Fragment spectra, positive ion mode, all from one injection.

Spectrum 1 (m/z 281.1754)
pic 281.1756 / 2515 precursor
pic 263.1648 / 4097 C16H23O3+ (H2O lost)
pic 245.1543 / 3730 C16H21O2+ (2 H2O lost)
pic 227.1437 / 1288 C16H19O+ (3 H2O lost)
pic 221.1542 / 1857 C14H21O2+ (C2H4O2 lost)
pic 205.1230 / 1141 C13H17O2+ (C3H8O2 lost)
pic 203.1435 / 1974 C14H19O+ (C2H6O3 lost)
pic 199.1485 / 1720 C15H19+ (CH6O4 lost)
pic 187.1124 / 1024 C13H15O+ (C3H10O3 lost)
pic 185.1330 / 3428 C14H17+ (C2H8O4 lost)
pic 177.1279 / 847 C12H17O+
pic 175.1488 / 1338 C13H19+
pic 161.1329 / 3477 C12H17+
pic 159.1172 / 1721 C12H15+
pic 145.1016 / 2866 C11H13+
pic 143.0860 / 1041 C11H11+
pic 135.1172 / 10000 C10H15+
pic 133.1016 / 2250 C10H13+
pic 131.0859 / 1152 C10H11+
pic 119.0861 / 2302 C9H11+
pic 113.0239 / 1959 C5H5O3+
pic 111.0444 / 998 C6H7O2+
pic 109.1017 / 1035 C8H13+
pic 107.0861 / 2096 C8H11+
pic 107.0498 / 942 C7H7O+
pic 105.0704 / 2427 C8H9+
pic 97.1019 / 1213 C7H13+
pic 95.0862 / 3462 C7H11+
pic 93.0706 / 3032 C7H9+
pic 91.0548 / 1499 C7H7+
pic 85.0655 / 859 C5H9O+
pic 85.0291 / 1165 C4H5O2+
pic 81.0707 / 2693 C6H9+
pic 79.0550 / 1810 C6H7+
pic 69.0707 / 983 C5H9+
pic 67.0551 / 1500 C5H7+
Best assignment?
The ion is C16H25O4+. Confidence 1.00. Retention time: 9.4 min.

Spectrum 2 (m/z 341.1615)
pic 341.1641 / 1766 precursor
pic 335.0667 / 506
pic 323.1515 / 5322 C18H19N4O2+ (H2O lost)
pic 320.8604 / 327
pic 317.0568 / 469
pic 314.1508 / 2010 C17H20N3O3+ (HCN lost)
pic 278.1295 / 1731 C17H16N3O+ (CH5NO2 lost)
pic 276.1693 / 529
pic 269.1736 / 301
pic 238.1115 / 307
pic 217.0976 / 486 C12H13N2O2+
pic 213.0667 / 5503 C12H9N2O2+
pic 212.0825 / 4526 C12H10N3O+
pic 199.9106 / 338
pic 185.0717 / 2163 C11H9N2O+
pic 167.9173 / 364
pic 166.0869 / 1344 C9H12NO2+
pic 162.1237 / 363
pic 158.0843 / 602
pic 150.0323 / 307
pic 144.0814 / 404 C10H10N+
pic 141.0666 / 310
pic 134.9966 / 574
pic 132.0811 / 369
pic 130.0657 / 443 C9H8N+
pic 120.0813 / 4387 C8H10N+
pic 116.9864 / 2529
pic 116.0712 / 365
pic 110.1257 / 329
pic 109.0768 / 2839 C6H9N2+
pic 98.9760 / 4128
pic 86.1158 / 311
pic 86.0971 / 809 C5H12N+
pic 84.0816 / 10000 C5H10N+
pic 72.0816 / 606 C4H10N+
pic 70.0660 / 4829 C4H8N+
What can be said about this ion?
Tentative composition C18H21N4O3+. Confidence 0.64. Retention time: 9.7 min.

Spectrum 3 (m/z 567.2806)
pic 567.2807 / 10000 precursor
pic 456.2108 / 124
pic 454.1963 / 4324 C22H29N3NaO6+
pic 453.2129 / 199 C22H30N4NaO5+
pic 424.1858 / 291 C21H27N3NaO5+
pic 357.1427 / 1228
pic 339.1321 / 211
pic 327.1326 / 131
pic 311.1375 / 922 C16H20N2NaO3+
pic 142.0079 / 124
pic 87.9818 / 115
pic 86.0970 / 234 C5H12N+
pic 76.8881 / 120
pic 70.0660 / 1300 C4H8N+
pic 66.0280 / 103
pic 64.9577 / 111
What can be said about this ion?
The ion is C28H40N4NaO7+. Another ion of the same compound would help confirm this. Confidence 0.93. Retention time: 9.4 min.

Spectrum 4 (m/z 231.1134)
pic 231.1133 / 10000 precursor
pic 205.2430 / 210
pic 203.1183 / 1984 C12H15N2O+ (CO lost)
pic 186.0917 / 535 C12H12NO+ (CH3NO lost)
pic 185.0962 / 213
pic 185.0712 / 2220 C11H9N2O+ (C2H6O lost)
pic 183.1040 / 240
pic 181.0978 / 3640 C9H13N2O2+ (C4H2 lost)
pic 175.0869 / 1128 C10H11N2O+ (C3H4O lost)
pic 159.0922 / 1043 C10H11N2+ (C3H4O2 lost)
pic 158.1805 / 223
pic 146.0607 / 255 C9H8NO+ (C4H7NO lost)
pic 130.0656 / 464 C9H8N+
pic 129.0121 / 239
pic 125.0718 / 352 C6H9N2O+
pic 98.9759 / 241
pic 91.0550 / 1455 C7H7+
pic 86.0971 / 309
pic 84.0452 / 392 C4H6NO+
pic 82.9745 / 198
pic 72.9681 / 229
pic 72.0817 / 378 C4H10N+
pic 70.0660 / 1768 C4H8N+
pic 63.0744 / 181
What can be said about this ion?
The ion is C13H15N2O2+. Confidence 0.99. Retention time: 9.3 min.

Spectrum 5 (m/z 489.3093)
pic 489.3099 / 1565 precursor
pic 376.2247 / 1844 C20H30N3O4+
pic 360.1905 / 222
pic 324.2292 / 252
pic 279.1707 / 1174 C15H23N2O3+
pic 263.1401 / 742 C14H19N2O3+
pic 245.1294 / 803 C14H17N2O2+
pic 245.1145 / 363
pic 229.1555 / 679 C11H21N2O3+
pic 217.1341 / 933 C13H17N2O+
pic 211.1449 / 3579 C11H19N2O2+
pic 199.0877 / 257
pic 183.1498 / 4448 C10H19N2O+
pic 166.0871 / 213
pic 144.1019 / 204
pic 136.0765 / 248
pic 134.0719 / 208
pic 120.0816 / 1487 C8H10N+
pic 117.0741 / 201
pic 116.0713 / 1101 C5H10NO2+
pic 98.0606 / 260
pic 86.0973 / 3425 C5H12N+
pic 72.0817 / 670 C4H10N+
pic 70.0660 / 10000 C4H8N+
Best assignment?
Ion C26H41N4O5+, likely [M+H]+ of C26H40N4O5; structure open. Likely class: Polypeptides. Confidence 0.96. Retention time: 9.7 min.
Candidates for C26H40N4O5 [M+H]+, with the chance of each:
- CCC(C)C(NC(=O)C(NC(=O)C1CCCN1C(=O)C(N)Cc1ccccc1)C(C)CC)C(=O)O (in silico) (8%)
- CCC(C)C(NC(=O)C1CCCN1C(=O)C(N)Cc1ccccc1)C(=O)NC(CC(C)C)C(=O)O (in silico) (4%)
- CCC(C)C(NC(=O)C(CC(C)C)NC(=O)C1CCCN1C(=O)C(N)Cc1ccccc1)C(=O)O (in silico) (3%)
- not listed (85%)

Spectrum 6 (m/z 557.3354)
pic 521.2443 / 430
pic 508.3139 / 293
pic 469.6955 / 275
pic 339.7219 / 314
pic 283.3257 / 309
pic 266.1148 / 282
pic 229.1556 / 542 C11H21N2O3+
pic 182.1185 / 2783 C10H16NO2+
pic 154.1232 / 3672 C9H16NO+
pic 152.0164 / 287
pic 93.0707 / 513 C7H9+
pic 86.0971 / 1058 C5H12N+
pic 72.0817 / 351
pic 70.0660 / 10000 C4H8N+
pic 67.0430 / 217
Annotation?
Ion C30H45N4O6+, likely [M+H]+ of C30H44N4O6; structure open. Likely class: Polypeptides. Confidence 0.96. Retention time: 9.6 min.

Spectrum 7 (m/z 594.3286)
pic 594.3280 / 10000 precursor
pic 513.4841 / 225
pic 481.2438 / 6499 C24H34N4NaO5+
pic 442.9521 / 210
pic 435.2372 / 329 C23H32N4NaO3+
pic 382.1747 / 254
pic 334.1747 / 3506 C15H25N3NaO4+
pic 288.1892 / 202
pic 276.3188 / 203
pic 246.1894 / 242
pic 237.1211 / 406
pic 235.1081 / 287 C12H15N2O3+
pic 197.1292 / 289 C10H17N2O2+
pic 176.2066 / 172
pic 139.9967 / 185
pic 120.0813 / 243
pic 116.0709 / 258
pic 112.1149 / 167
pic 86.0972 / 294 C5H12N+
pic 72.0815 / 367 C4H10N+
pic 70.0660 / 2112 C4H8N+
Identity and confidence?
Ion C30H45N5NaO6+, likely [M+Na]+ of C30H45N5O6; structure open. Likely class: Polypeptides. Confidence 0.98. Retention time: 9.5 min.
Candidates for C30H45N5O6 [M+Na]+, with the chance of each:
- CCC(C)C(NC(=O)C(Cc1ccccc1)NC(=O)C1CCCN1C(=O)C1CCCN1C(=O)C(N)C(C)C)C(=O)O (in silico) (9%)
- CC(C)CC(NC(=O)C(Cc1ccccc1)NC(=O)C1CCCN1C(=O)C1CCCN1C(=O)C(N)C(C)C)C(=O)O (8%)
- not listed (83%)

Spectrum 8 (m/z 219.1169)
pic 219.1171 / 2061 precursor
pic 205.0123 / 906
pic 177.0917 / 933
pic 159.1175 / 681
pic 149.0750 / 2136 C5H13N2OS+ (C4H6O lost)
pic 142.0868 / 10000 C7H12NO2+ (C2H7NS lost)
pic 141.0009 / 765
pic 132.0485 / 1281 C5H10NOS+ (C4H9NO lost)
pic 131.0643 / 353
pic 131.0532 / 228
pic 120.0814 / 594 C8H10N+ (CH9NO2S lost)
pic 120.0485 / 229
pic 116.9865 / 861
pic 114.0378 / 493 C5H8NS+
pic 105.0706 / 222
pic 102.0378 / 366
pic 100.0764 / 1075 C5H10NO+
pic 98.9761 / 1936
pic 95.0498 / 493 C6H7O+
pic 78.0380 / 232
pic 72.0817 / 1622 C4H10N+
pic 72.0452 / 656 C3H6NO+
pic 71.0501 / 1107 C4H7O+
Annotation?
Ion C9H19N2O2S+, likely [M+H]+ of C9H18N2O2S; structure open. Likely class: Carboxylic acids and derivatives. Confidence 0.94. Retention time: 9.8 min.
Candidates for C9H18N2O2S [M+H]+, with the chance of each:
- CC(C)C(=O)NCCC(=O)NCCS (in silico) (16%)
- N-[3-oxo-3-(2-sulfanylethylamino)propyl]butanamide, CCCC(=O)NCCC(=O)NCCS (8%)
- not listed (76%)

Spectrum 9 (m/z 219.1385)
pic 219.1385 / 10000 precursor
pic 205.0123 / 594
pic 201.1279 / 5024 C14H17O+ (H2O lost)
pic 183.1173 / 2903 C14H15+ (2 H2O lost)
pic 177.1281 / 889 C12H17O+ (C2H2O lost)
pic 177.0915 / 845 C11H13O2+ (C3H6 lost)
pic 173.1331 / 2644 C13H17+ (CH2O2 lost)
pic 163.0759 / 555 C10H11O2+ (C4H8 lost)
pic 161.0965 / 2834 C11H13O+ (C3H6O lost)
pic 159.1172 / 8979 C12H15+ (C2H4O2 lost)
pic 159.0807 / 765 C11H11O+ (C3H8O lost)
pic 157.1016 / 1482 C12H13+ (C2H6O2 lost)
pic 155.0860 / 646 C12H11+ (C2H8O2 lost)
pic 145.1016 / 1644 C11H13+ (C3H6O2 lost)
pic 143.0860 / 909 C11H11+ (C3H8O2 lost)
pic 142.0868 / 746
pic 135.0808 / 406 C9H11O+ (C5H8O lost)
pic 133.1016 / 2415 C10H13+ (C4H6O2 lost)
pic 131.0860 / 2401 C10H11+ (C4H8O2 lost)
pic 121.0654 / 533 C8H9O+ (C6H10O lost)
pic 120.0812 / 446
pic 119.0862 / 936 C9H11+
pic 117.0704 / 1464 C9H9+
pic 116.9865 / 718
pic 107.0862 / 427 C8H11+
pic 107.0497 / 486 C7H7O+
pic 105.0705 / 1908 C8H9+
pic 98.9760 / 1357
pic 95.0862 / 878 C7H11+
pic 95.0498 / 605 C6H7O+
pic 93.0706 / 956 C7H9+
pic 91.0550 / 947 C7H7+
pic 85.0655 / 448 C5H9O+
pic 81.0707 / 1421 C6H9+
pic 79.0550 / 740 C6H7+
pic 67.0551 / 434 C5H7+
What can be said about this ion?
The ion is C14H19O2+. Confidence 1.00. Retention time: 9.3 min.

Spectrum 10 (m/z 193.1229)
pic 193.1229 / 3018 precursor
pic 179.0406 / 338
pic 179.0233 / 752
pic 175.1123 / 2515 C12H15O+ (H2O lost)
pic 161.0299 / 367
pic 161.0126 / 1215
pic 157.1017 / 732 C12H13+ (2 H2O lost)
pic 151.1122 / 908 C10H15O+ (C2H2O lost)
pic 150.9694 / 645
pic 147.1173 / 2064 C11H15+ (CH2O2 lost)
pic 135.0809 / 1686 C9H11O+ (C3H6O lost)
pic 134.9969 / 834
pic 133.1017 / 10000 C10H13+ (C2H4O2 lost)
pic 133.0653 / 604 C9H9O+ (C3H8O lost)
pic 132.9587 / 567
pic 131.0860 / 660 C10H11+ (C2H6O2 lost)
pic 129.0704 / 213
pic 119.0862 / 416 C9H11+ (C3H6O2 lost)
pic 119.0196 / 352
pic 117.0704 / 455 C9H9+ (C3H8O2 lost)
pic 116.9865 / 1935
pic 109.0654 / 1199 C7H9O+ (C5H8O lost)
pic 107.0862 / 294
pic 105.0705 / 1516 C8H9+ (C4H8O2 lost)
pic 100.9720 / 211
pic 98.9760 / 4343
pic 97.0656 / 230
pic 95.0499 / 240
pic 93.0706 / 562 C7H9+
pic 91.0550 / 696 C7H7+
pic 81.0706 / 370
pic 79.0551 / 389
pic 67.0551 / 266
Best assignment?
The ion is C12H17O2+. Confidence 1.00. Retention time: 9.5 min.
Candidates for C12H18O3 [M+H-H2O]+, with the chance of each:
- Jasmonic acid, CCC=CCC1C(=O)CCC1CC(=O)O (22%)
- not listed (78%)

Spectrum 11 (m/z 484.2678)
pic 484.2679 / 4832 precursor
pic 456.2730 / 6377 C23H34N7O3+ (CO lost)
pic 439.2468 / 780 C23H31N6O3+ (CH3NO lost)
pic 337.1989 / 627 C15H25N6O3+
pic 320.1713 / 214
pic 316.1877 / 295
pic 300.1724 / 233
pic 292.1777 / 273
pic 223.1196 / 988 C10H15N4O2+
pic 217.1341 / 932 C13H17N2O+
pic 216.1430 / 925
pic 215.1397 / 3291 C10H19N2O3+
pic 211.1452 / 568 C11H19N2O2+
pic 199.1087 / 232
pic 195.1500 / 203
pic 183.1500 / 710 C10H19N2O+
pic 183.1250 / 1158 C8H15N4O+
pic 181.0976 / 949 C9H13N2O2+
pic 180.0772 / 584 C8H10N3O2+
pic 153.1028 / 909 C8H13N2O+
pic 152.0822 / 325
pic 141.1027 / 975 C7H13N2O+
pic 115.0872 / 258
pic 112.0877 / 269
pic 110.0717 / 224
pic 98.0608 / 308
pic 86.0972 / 1123 C5H12N+
pic 84.0451 / 340
pic 74.0608 / 616 C3H8NO+
pic 72.0817 / 319
pic 71.0695 / 1014
pic 70.0660 / 10000 C4H8N+
Best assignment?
Ion C24H34N7O4+, likely [M+H]+ of C24H33N7O4; structure open. Likely class: Carboxylic acids and derivatives. Confidence 0.97. Retention time: 9.5 min.

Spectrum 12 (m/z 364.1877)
pic 364.1876 / 2252 precursor
pic 336.1925 / 10000 C17H26N3O4+ (CO lost)
pic 320.1976 / 669 C17H26N3O3+ (CO2 lost)
pic 308.1256 / 233
pic 292.2024 / 2700 C16H26N3O2+ (C2O3 lost)
pic 280.1299 / 306
pic 267.1353 / 278
pic 251.1030 / 1025 C12H15N2O4+
pic 249.1238 / 782 C13H17N2O3+
pic 239.1398 / 1243 C12H19N2O3+
pic 229.1555 / 240
pic 223.1451 / 1677 C12H19N2O2+
pic 221.1291 / 4155 C12H17N2O2+
pic 211.1444 / 234
pic 211.0719 / 609 C9H11N2O4+
pic 207.1134 / 2119 C11H15N2O2+
pic 195.1496 / 559 C11H19N2O+
pic 193.1343 / 2700 C11H17N2O+
pic 183.0772 / 884 C8H11N2O3+
pic 179.1185 / 790 C10H15N2O+
pic 155.0819 / 252
pic 154.0500 / 583 C7H8NO3+
pic 153.1391 / 837 C9H17N2+
pic 128.0711 / 1057 C6H10NO2+
pic 125.0713 / 876 C6H9N2O+
pic 120.0813 / 269
pic 116.0712 / 2783 C5H10NO2+
pic 114.0554 / 1074 C5H8NO2+
pic 110.0607 / 3997 C6H8NO+
pic 86.0971 / 649 C5H12N+
pic 84.0816 / 208
pic 82.0658 / 557 C5H8N+
pic 70.0660 / 4619 C4H8N+
pic 69.0707 / 533 C5H9+
Annotation?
The ion is C18H26N3O5+. Confidence 0.92. Retention time: 9.7 min.

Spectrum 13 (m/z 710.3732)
pic 440.2515 / 3804
pic 423.2244 / 550
pic 309.1451 / 778 C15H21N2O5+
pic 271.1292 / 488 C12H19N2O5+
pic 229.1553 / 10000 C11H21N2O3+
pic 212.1036 / 6553 C9H14N3O3+
pic 195.0771 / 571 C9H11N2O3+
pic 184.1089 / 795 C8H14N3O2+
pic 183.1499 / 316
pic 167.0820 / 1570 C8H11N2O2+
pic 86.0972 / 2035 C5H12N+
pic 70.0660 / 8530 C4H8N+
Annotation?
Ion C32H52N7O11+, likely [M+H]+ of C32H51N7O11; structure open. Likely class: Peptidomimetics. Confidence 0.98. Retention time: 9.5 min.

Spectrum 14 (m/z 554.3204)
pic 441.2036 / 485
pic 326.2081 / 10000 C16H28N3O4+
pic 326.1757 / 268
pic 229.1552 / 7305 C11H21N2O3+
pic 229.1187 / 217
pic 211.1448 / 396
pic 201.1241 / 704 C9H17N2O3+
pic 197.1293 / 330
pic 195.1135 / 303
pic 183.1498 / 524 C10H19N2O+
pic 126.0556 / 745 C6H8NO2+
pic 116.0712 / 503 C5H10NO2+
pic 98.0611 / 461 C5H8NO+
pic 86.0972 / 1041 C5H12N+
pic 70.0660 / 7559 C4H8N+
What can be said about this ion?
Ion C26H44N5O8+, likely [M+H]+ of C26H43N5O8; structure open. Likely class: Polypeptides. Confidence 0.98. Retention time: 9.6 min.
Candidates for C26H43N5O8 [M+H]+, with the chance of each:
- CCC(C)C(NC(=O)C1CCCN1C(=O)C1CCCN1C(=O)C(NC(=O)C(N)CC(=O)O)C(C)CC)C(=O)O (in silico) (11%)
- not listed (89%)

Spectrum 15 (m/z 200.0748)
pic 200.0725 / 1597 precursor
pic 197.0323 / 227
pic 186.0124 / 1254
pic 182.0804 / 305
pic 155.0165 / 10000 C7H7O2S+ (C2H7N lost)
pic 144.0018 / 1163
pic 119.0609 / 8394
pic 109.0654 / 8911 C7H9O+ (C2H5NOS lost)
pic 107.0497 / 1074 C7H7O+ (C2H7NOS lost)
pic 98.9762 / 230
pic 91.0550 / 7485 C7H7+
pic 86.0607 / 743 C4H8NO+
pic 80.9078 / 224
pic 70.0660 / 341
pic 69.0708 / 409 C5H9+
pic 69.0345 / 276
pic 68.9028 / 213
pic 67.0638 / 216
What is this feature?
The ion is C9H14NO2S+. Likely class: Benzene and substituted derivatives. Confidence 1.00. Retention time: 9.8 min.

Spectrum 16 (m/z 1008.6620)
pic 1008.6546 / 1077 precursor
pic 731.5713 / 556
pic 719.6625 / 603
pic 700.2617 / 685
pic 685.4519 / 2422
pic 627.9562 / 627
pic 590.1308 / 656
pic 441.2717 / 995
pic 324.3668 / 527
pic 324.2177 / 1281 C18H30NO4+
pic 311.3809 / 506
pic 307.0034 / 601
pic 265.8580 / 516
pic 227.1759 / 1334 C12H23N2O2+
pic 201.1240 / 1318 C9H17N2O3+
pic 199.1812 / 2932 C11H23N2O+
pic 188.1896 / 641
pic 185.1658 / 969 C10H21N2O+
pic 166.8204 / 564
pic 102.0559 / 1207 C4H8NO2+
pic 88.8837 / 467
pic 86.0971 / 10000 C5H12N+
pic 84.0452 / 1298 C4H6NO+
pic 84.0414 / 454
pic 76.9709 / 492
Best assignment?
[M+H]+ of C51H89N7O13: Surfactin A, CC(C)CCCCCCCC1CC(=O)NC(CCC(=O)O)C(=O)NC(CC(C)C)C(=O)NC(CC(C)C)C(=O)NC(C(C)C)C(=O)NC(CC(=O)O)C(=O)NC(CC(C)C)C(=O)NC(CC(C)C)C(=O)O1, or an isomer much like it. Likely class: Peptidomimetics. Confidence 0.90. Retention time: 9.8 min.
Candidates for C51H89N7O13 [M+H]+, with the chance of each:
- Surfactin A, CC(C)CCCCCCCC1CC(=O)NC(CCC(=O)O)C(=O)NC(CC(C)C)C(=O)NC(CC(C)C)C(=O)NC(C(C)C)C(=O)NC(CC(=O)O)C(=O)NC(CC(C)C)C(=O)NC(CC(C)C)C(=O)O1 (31%)
- Gageostatin C, CCC(C)CC(C)CCCC=CC(=O)NC(CCC(=O)O)C(=O)NC(CC(C)C)C(=O)NC(CC(C)C)C(=O)NC(C(=O)NC(CC(=O)O)C(=O)NC(CC(C)C)C(=O)NC(CC(C)C)C(=O)O)C(C)C (12%)
- CCC(C)CCCCCCC1CC(=O)NC(CCC(=O)O)C(=O)NC(CC(C)C)C(=O)NC(CC(C)C)C(=O)NC(C(C)C)C(=O)NC(CC(=O)O)C(=O)NC(CC(C)C)C(=O)NC(CC(C)C)C(=O)O1 (10%)
- CCC(C)CCCCCCC1CC(=O)NC(CCC(=O)O)C(=O)NC(CC(C)C)C(=O)NC(CC(C)C)C(=O)NC(C(C)C)C(=O)NC(CC(=O)O)C(=O)NC(CC(C)C)C(=O)NC(C(C)CC)C(=O)O1 (10%)
- CCC(C)C1NC(=O)C(CC(C)C)NC(=O)C(CC(=O)O)NC(=O)C(C(C)C)NC(=O)C(CC(C)C)NC(=O)C(CC(C)C)NC(=O)C(CCC(=O)O)NC(=O)CC(CCCCCCCC(C)C)OC1=O (6%)
- not listed (31%)

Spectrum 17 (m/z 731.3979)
pic 731.4012 / 1371 precursor
pic 726.5848 / 368
pic 662.3190 / 237
pic 453.2729 / 3213 C22H37N4O6+
pic 425.2776 / 1838 C21H37N4O5+
pic 412.3922 / 201
pic 412.2252 / 231
pic 398.8218 / 224
pic 392.2197 / 345
pic 346.2032 / 226
pic 340.1876 / 7822 C16H26N3O5+
pic 322.1763 / 1289 C14H22N6O3+•
pic 312.1921 / 333
pic 279.1347 / 5620 C14H19N2O4+
pic 250.7649 / 248
pic 245.1147 / 235
pic 243.1346 / 433 C11H19N2O4+
pic 229.1552 / 281
pic 227.1033 / 5654 C10H15N2O4+
pic 211.1449 / 4468 C11H19N2O2+
pic 199.1082 / 1888 C9H15N2O3+
pic 197.1297 / 240
pic 197.0937 / 218
pic 183.1499 / 2351 C10H19N2O+
pic 136.0876 / 214
pic 105.0116 / 205
pic 102.0556 / 948 C4H8NO2+
pic 86.0972 / 1576 C5H12N+
pic 84.0450 / 252
pic 70.0660 / 10000 C4H8N+
What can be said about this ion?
Ion C36H55N6O10+, likely [M+H]+ of C36H54N6O10; structure open. Confidence 0.94. Retention time: 9.5 min.

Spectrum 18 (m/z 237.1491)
pic 237.1492 / 3762 precursor
pic 223.0644 / 1443
pic 219.1387 / 4119 C14H19O2+ (H2O lost)
pic 201.1279 / 1539 C14H17O+ (2 H2O lost)
pic 195.1389 / 629 C12H19O2+ (C2H2O lost)
pic 183.1173 / 973 C14H15+ (3 H2O lost)
pic 177.1279 / 3188 C12H17O+ (C2H4O2 lost)
pic 173.1331 / 1877 C13H17+ (CH2O2 + H2O lost)
pic 161.0965 / 1362 C11H13O+ (C3H8O2 lost)
pic 159.1173 / 3665 C12H15+ (C2H6O3 lost)
pic 155.0707 / 10000 C8H11O3+ (C6H10 lost)
pic 149.1329 / 1045 C11H17+ (C3H4O3 lost)
pic 145.1015 / 707 C11H13+ (C3H8O3 lost)
pic 137.0602 / 1819 C8H9O2+
pic 135.1173 / 3423 C10H15+
pic 133.1017 / 2693 C10H13+
pic 131.0859 / 1420 C10H11+
pic 129.0552 / 716 C6H9O3+
pic 121.1018 / 711 C9H13+
pic 119.0861 / 1798 C9H11+
pic 117.0705 / 734 C9H9+
pic 111.0448 / 706 C6H7O2+
pic 109.1018 / 1986 C8H13+
pic 109.0654 / 1488 C7H9O+
pic 107.0861 / 1641 C8H11+
pic 105.0704 / 1121 C8H9+
pic 97.0654 / 668 C6H9O+
pic 95.0863 / 5674 C7H11+
pic 95.0498 / 923 C6H7O+
pic 93.0706 / 2250 C7H9+
pic 91.0551 / 1273 C7H7+
pic 81.0707 / 1920 C6H9+
pic 79.0550 / 942 C6H7+
pic 67.0551 / 2053 C5H7+
pic 55.0552 / 635 C4H7+
pic 55.0188 / 866 C3H3O+
Which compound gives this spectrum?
The ion is C14H21O3+. Confidence 1.00. Retention time: 9.3 min.

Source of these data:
Source: Bacillus amyloliquefaciens
Mass spectrometer: Q Exactive
Preparation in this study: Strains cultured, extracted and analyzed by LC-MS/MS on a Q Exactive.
Strain: GZYCT-4
Dataset: Tiny Earth JGI strains Batch 1
Repository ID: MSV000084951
